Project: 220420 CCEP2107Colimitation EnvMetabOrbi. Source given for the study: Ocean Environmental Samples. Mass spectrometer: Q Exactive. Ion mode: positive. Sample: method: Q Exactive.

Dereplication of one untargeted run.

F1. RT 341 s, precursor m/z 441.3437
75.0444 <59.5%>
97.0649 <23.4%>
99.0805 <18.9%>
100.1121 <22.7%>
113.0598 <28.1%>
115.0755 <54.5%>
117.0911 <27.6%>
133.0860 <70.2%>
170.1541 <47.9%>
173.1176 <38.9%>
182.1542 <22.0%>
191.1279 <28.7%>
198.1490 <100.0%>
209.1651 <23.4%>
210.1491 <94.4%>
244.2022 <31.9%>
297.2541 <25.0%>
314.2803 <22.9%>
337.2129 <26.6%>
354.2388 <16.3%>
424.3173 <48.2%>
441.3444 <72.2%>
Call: C23H45N4O4+; most likely C23H44N4O4 as [M+H]+. No structure assigned.

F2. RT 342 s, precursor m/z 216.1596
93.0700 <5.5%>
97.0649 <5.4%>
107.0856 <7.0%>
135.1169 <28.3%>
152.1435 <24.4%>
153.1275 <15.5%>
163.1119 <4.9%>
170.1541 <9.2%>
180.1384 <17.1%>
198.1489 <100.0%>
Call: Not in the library, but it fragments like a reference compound (CCCC(C)CC(CN)CC(=O)O) offset by +27.9949 = +CO. 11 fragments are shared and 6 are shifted. Likely C11H21NO3, observed as [M+H]+. The link is tentative.

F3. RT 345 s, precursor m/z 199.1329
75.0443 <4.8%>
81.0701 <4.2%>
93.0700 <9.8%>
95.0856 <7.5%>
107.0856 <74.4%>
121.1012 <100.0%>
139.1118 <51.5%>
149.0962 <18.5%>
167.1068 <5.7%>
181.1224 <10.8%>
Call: C11H19O3+; most likely C11H18O3 as [M+H]+. No structure assigned.

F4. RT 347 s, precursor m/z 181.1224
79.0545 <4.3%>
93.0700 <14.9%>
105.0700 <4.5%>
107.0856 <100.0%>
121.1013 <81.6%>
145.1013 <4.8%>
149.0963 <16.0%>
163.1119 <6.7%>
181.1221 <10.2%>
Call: Fragments: 121.1013 C9H13+, 107.0856 C8H11+. The ion is C11H17O2+.

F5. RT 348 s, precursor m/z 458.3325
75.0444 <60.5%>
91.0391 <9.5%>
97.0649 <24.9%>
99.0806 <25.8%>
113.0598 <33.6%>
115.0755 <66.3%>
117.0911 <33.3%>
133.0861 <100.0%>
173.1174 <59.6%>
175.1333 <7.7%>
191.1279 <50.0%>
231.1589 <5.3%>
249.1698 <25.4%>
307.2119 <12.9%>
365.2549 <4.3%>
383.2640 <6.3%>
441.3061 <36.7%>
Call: C21H48NO9+; most likely C21H44O9 as [M+NH4]+. No structure assigned. Class: Organooxygen compounds.

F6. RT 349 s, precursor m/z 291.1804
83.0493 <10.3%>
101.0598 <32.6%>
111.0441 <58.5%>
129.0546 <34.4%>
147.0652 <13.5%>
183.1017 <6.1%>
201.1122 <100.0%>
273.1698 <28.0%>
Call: C14H27O6+; most likely C14H26O6 as [M+H]+. No structure assigned. Class: Fatty Acyls.
Possible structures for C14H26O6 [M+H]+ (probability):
- AA-BD2 linear, O=C(CCCCC(=O)OCCCCO)OCCCCO (0.12)
- bis(3-hydroxybutyl) hexanedioate, CC(O)CCOC(=O)CCCCC(=O)OCCC(C)O (0.06)
- bis(3-hydroxy-2-methylpropyl) hexanedioate, CC(CO)COC(=O)CCCCC(=O)OCC(C)CO (0.03)
- other (0.79)

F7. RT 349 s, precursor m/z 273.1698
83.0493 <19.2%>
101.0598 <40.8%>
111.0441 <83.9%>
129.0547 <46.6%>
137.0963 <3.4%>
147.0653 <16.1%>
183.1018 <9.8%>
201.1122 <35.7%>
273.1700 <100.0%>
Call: Assigned ions: 129.0547 C6H9O3+, 111.0441 C6H7O2+. The ion is C14H25O5+.

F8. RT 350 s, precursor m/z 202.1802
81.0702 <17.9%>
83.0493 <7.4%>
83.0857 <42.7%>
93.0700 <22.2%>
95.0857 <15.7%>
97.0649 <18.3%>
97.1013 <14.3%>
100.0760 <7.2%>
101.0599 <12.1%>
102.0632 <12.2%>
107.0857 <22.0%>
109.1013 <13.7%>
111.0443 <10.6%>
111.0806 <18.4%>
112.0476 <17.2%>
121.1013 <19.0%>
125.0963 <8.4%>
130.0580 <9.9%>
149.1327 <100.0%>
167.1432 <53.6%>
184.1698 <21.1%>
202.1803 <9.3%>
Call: The ion is C11H24NO2+.

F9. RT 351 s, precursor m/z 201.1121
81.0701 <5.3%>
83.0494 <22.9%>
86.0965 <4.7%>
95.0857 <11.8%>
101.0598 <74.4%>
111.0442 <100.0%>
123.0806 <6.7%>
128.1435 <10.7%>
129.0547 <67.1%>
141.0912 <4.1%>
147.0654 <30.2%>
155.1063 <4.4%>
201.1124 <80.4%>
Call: The ion is C10H17O4+. Co-elutes with F6, which gives this ion as a fragment: possibly formed in the source.

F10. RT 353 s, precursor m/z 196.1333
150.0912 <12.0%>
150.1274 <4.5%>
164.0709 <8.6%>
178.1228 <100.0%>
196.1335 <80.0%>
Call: Fragment formulas: 178.1228 C11H16NO+, 150.0912 C9H12NO+. The ion is C11H18NO2+.

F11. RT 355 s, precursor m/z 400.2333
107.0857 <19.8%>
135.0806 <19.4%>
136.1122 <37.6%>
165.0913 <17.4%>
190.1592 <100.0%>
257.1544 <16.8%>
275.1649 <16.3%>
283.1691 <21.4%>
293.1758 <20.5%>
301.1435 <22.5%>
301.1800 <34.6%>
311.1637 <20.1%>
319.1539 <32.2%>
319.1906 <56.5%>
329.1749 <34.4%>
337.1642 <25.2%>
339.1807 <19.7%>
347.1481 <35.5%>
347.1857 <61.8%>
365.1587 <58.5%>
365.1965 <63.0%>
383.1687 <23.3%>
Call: Fragments: 365.1965 C20H29O6+, 190.1592 C13H20N+. The ion is C20H34NO7+.

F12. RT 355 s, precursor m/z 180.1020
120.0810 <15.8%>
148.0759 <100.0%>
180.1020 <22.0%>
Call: C10H14NO2+; most likely C10H13NO2 as [M+H]+. No structure assigned.
Possible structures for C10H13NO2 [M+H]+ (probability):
- Methyl 2-(dimethylamino)benzoate, COC(=O)c1ccccc1N(C)C (0.20)
- other (0.80)

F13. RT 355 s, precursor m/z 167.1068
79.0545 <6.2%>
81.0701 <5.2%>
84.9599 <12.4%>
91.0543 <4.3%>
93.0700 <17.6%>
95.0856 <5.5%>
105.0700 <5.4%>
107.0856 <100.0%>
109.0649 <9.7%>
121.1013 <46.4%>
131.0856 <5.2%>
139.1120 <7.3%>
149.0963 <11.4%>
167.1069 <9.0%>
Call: The ion is C10H15O2+.

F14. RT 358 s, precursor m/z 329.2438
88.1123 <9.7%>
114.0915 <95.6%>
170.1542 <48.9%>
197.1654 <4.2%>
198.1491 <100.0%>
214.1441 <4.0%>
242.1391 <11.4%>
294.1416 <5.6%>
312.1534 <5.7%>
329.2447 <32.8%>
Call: Fragment formulas: 242.1391 C12H20NO4+, 198.1491 C11H20NO2+, 170.1542 C10H20NO+, 114.0915 C6H12NO+. C17H33N2O4+; most likely C17H32N2O4 as [M+H]+. No structure assigned.
Possible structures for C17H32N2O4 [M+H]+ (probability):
- CCCCCNC(=O)CCCCC(=O)NCCCCCC(=O)O (in silico) (0.21)
- other (0.79)

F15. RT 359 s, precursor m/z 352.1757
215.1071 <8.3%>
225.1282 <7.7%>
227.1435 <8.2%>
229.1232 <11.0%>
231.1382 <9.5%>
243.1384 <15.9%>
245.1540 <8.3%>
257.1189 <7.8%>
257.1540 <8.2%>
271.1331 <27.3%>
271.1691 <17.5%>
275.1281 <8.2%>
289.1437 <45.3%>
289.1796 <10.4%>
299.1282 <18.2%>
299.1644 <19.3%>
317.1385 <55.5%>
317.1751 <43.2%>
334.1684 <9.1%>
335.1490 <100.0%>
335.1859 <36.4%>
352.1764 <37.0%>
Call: Assigned ions: 335.1490 C18H23O6+, 317.1385 C18H21O5+. The ion is C18H26NO6+.

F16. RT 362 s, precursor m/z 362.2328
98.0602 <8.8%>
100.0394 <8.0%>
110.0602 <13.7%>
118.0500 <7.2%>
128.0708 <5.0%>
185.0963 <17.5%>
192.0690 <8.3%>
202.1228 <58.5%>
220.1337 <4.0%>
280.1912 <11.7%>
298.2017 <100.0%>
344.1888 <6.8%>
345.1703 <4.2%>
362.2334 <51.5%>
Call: Assigned ions: 298.2017 C16H28NO4+, 202.1228 C13H16NO+, 185.0963 C13H13O+, 110.0602 C6H8NO+. Tentative composition C21H32NO4+.

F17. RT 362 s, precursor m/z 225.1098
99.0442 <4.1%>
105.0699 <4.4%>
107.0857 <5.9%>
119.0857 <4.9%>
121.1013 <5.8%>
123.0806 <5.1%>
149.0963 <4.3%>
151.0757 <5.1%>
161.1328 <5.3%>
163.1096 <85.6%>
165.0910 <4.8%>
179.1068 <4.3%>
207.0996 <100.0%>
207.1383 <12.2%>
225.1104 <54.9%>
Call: Fragment formulas: 207.0996 C10H16NaO3+, 163.1096 C9H16NaO+, 107.0857 C8H11+. C10H18NaO4+; most likely C10H18O4 as [M+Na]+. No structure assigned.

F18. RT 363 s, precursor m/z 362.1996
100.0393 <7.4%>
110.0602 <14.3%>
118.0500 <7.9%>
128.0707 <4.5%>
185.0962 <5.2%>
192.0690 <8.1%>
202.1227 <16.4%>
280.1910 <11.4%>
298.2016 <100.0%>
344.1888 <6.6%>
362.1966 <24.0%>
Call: Formula C17H31NO5S ([M+H]+), rings plus double bonds: 3. No structure assigned.

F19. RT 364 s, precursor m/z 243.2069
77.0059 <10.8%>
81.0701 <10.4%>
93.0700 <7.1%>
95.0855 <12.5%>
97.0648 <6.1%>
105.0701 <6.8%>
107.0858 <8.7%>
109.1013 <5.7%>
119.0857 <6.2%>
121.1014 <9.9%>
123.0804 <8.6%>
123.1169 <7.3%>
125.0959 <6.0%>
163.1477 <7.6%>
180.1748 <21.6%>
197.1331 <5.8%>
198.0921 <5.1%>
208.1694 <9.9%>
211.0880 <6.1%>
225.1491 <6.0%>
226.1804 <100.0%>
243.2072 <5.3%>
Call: Fragments: 226.1804 C13H24NO2+, 208.1694 C13H22NO+, 180.1748 C12H22N+, 121.1014 C9H13+, 95.0855 C7H11+, 81.0701 C6H9+. The ion is C13H27N2O2+.

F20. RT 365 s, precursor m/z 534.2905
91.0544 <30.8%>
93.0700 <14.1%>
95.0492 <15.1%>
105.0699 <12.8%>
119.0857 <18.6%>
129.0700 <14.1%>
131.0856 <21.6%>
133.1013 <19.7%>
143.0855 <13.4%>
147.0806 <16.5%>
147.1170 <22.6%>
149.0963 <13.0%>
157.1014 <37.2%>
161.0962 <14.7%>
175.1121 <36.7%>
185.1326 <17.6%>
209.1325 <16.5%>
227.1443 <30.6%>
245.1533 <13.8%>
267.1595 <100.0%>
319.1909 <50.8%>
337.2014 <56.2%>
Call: C25H44NO11+; most likely C25H40O11 as [M+NH4]+. No structure assigned.
